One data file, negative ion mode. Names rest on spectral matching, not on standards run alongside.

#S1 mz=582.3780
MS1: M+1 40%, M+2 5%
++++ (> 60 %) at m/z 508.3409 [C25H51NO7P- (C3H6O2 lost)]	283.2642 [C18H35O2-].
++ (5–25 %) at m/z 224.0696 [C7H15NO5P-].
ID: Lipid LPC 18:0 (C26H54NO7P, [M+CH3COO]-), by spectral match. Retention time: 2.0 min. CE 30.

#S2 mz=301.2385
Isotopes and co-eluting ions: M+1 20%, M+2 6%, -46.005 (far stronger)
++++ (> 60 %) at m/z 255.2329 [C16H31O2- (CH2O2 lost)].
ID: Composition C17H33O4-; not identified further. Retention time: 2.2 min. CE 30.

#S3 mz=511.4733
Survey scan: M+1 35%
++++ (> 60 %) at m/z 255.2330 [C16H31O2-].
ID: Composition C32H63O4-; not identified further. Retention time: 2.2 min. CE 30.

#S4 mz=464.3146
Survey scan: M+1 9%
++++ (> 60 %) at m/z 464.3147 [precursor].
+++ (25–60 %) at m/z 196.0376 [C5H11NO5P-]	78.9577.
++ (5–25 %) at m/z 267.2689 [C18H35O-]	140.0109 [C2H7NO4P-].
+ (≤ 5 %) at m/z 403.2632	387.7126	304.2247	126.8752	71.8799.
ID: Composition C23H47NO6P-; not identified further. Class: Glycerophospholipids. Retention time: 2.4 min. CE 30.

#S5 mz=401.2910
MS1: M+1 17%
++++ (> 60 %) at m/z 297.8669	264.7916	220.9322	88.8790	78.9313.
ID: No confident match or formula. Retention time: 2.6 min. CE 30.

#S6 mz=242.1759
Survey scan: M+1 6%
++++ (> 60 %) at m/z 242.1761 [precursor].
+++ (25–60 %) at m/z 225.1493 [C13H21O3- (NH3 lost)].
++ (5–25 %) at m/z 181.1591 [C12H21O- (CH3NO2 lost)].
+ (≤ 5 %) at m/z 224.1650 [C13H22NO2- (H2O lost)]	157.8566.
ID: C13H24NO3-; most likely C13H25NO3 as [M-H]-. No structure assigned. Retention time: 2.8 min. CE 30.
Structure candidates for C13H25NO3 [M-H]-, most likely first: 0.17 13-amino-13-oxotridecanoic acid, NC(=O)CCCCCCCCCCCC(=O)O (in silico); 0.83 none of these

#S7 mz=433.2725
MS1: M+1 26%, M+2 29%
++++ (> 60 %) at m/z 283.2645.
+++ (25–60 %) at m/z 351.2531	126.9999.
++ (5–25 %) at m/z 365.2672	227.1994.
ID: Not annotated. Retention time: 3.1 min. CE 30.

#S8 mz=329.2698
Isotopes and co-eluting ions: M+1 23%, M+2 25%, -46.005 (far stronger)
++++ (> 60 %) at m/z 283.2644 [C18H35O2- (CH2O2 lost)].
++ (5–25 %) at m/z 246.9808	204.9702	141.0157.
ID: Composition C19H37O4-; not identified further. Class: Fatty Acyls. Retention time: 3.1 min. CE 30.

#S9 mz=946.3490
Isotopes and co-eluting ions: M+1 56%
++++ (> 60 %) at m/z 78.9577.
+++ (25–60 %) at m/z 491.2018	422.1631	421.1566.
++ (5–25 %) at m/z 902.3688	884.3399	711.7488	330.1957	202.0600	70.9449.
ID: No annotation. Retention time: 3.3 min. CE 30.

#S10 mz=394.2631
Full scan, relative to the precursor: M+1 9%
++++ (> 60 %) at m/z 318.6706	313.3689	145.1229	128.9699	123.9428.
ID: Unassigned. Retention time: 3.4 min. CE 30.

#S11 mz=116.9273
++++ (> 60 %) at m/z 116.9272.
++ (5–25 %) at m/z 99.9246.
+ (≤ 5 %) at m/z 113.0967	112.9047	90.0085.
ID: Unknown. Retention time: 3.4 min. CE 30.

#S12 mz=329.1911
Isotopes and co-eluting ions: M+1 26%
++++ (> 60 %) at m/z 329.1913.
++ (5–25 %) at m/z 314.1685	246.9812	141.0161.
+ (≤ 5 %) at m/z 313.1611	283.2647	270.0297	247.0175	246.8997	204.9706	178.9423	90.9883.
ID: No annotation. Retention time: 3.4 min. CE 30.

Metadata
Organism or sample type: Homo sapiens
MS platform: Thermo Q Exactive HF hybrid Orbitrap
Study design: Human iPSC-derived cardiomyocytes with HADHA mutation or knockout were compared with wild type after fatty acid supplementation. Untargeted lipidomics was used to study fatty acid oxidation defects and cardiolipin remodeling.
Preparation in this study: Cells extracted with methanol/MTBE; reversed-phase CSH C18 UHPLC with Q Exactive HF Orbitrap, positive and negative ESI; MS-DIAL processing.
Method: reversed phase C18, negative mode
Mass range: lowmz
Treatment: fatty acid supplementation
Time: 12 days
Material: iPSC-derived cardiomyocytes
Genotype: wild type
Study: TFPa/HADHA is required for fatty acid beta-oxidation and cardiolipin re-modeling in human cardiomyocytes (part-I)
